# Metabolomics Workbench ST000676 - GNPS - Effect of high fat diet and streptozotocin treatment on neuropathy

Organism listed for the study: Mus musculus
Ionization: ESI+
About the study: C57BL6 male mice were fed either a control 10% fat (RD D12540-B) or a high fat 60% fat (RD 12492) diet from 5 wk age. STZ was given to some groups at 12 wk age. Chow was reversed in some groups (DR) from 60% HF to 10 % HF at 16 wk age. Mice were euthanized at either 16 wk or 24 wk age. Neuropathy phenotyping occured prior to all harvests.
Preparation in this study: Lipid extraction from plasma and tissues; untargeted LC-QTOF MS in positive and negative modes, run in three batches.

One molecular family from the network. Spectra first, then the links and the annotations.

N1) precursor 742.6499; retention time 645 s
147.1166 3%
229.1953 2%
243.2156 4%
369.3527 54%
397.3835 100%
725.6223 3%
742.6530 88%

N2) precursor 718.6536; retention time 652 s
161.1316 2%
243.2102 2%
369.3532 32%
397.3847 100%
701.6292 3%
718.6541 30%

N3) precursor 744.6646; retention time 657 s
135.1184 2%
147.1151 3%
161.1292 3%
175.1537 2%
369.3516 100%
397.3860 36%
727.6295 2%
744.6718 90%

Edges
N3 vs N1: delta m/z 2.0146, +H2
N3 vs N2: delta m/z 26.0110, +C2H2

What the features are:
N3: [M+NH4]+ of CE 24:5, C51H82O2 (rule-based lipid annotation).
N1: Main product ions: 397.3835 C29H49+, 369.3527 C27H45+. Level 3: CE 24:6 | C51H80O2 | [M+NH4]+.
N2: Assigned ions: 397.3847 C29H49+, 369.3532 C27H45+. The ion is C49H84NO2+. Class: Steroids and steroid derivatives. Estimated probability 1.00.
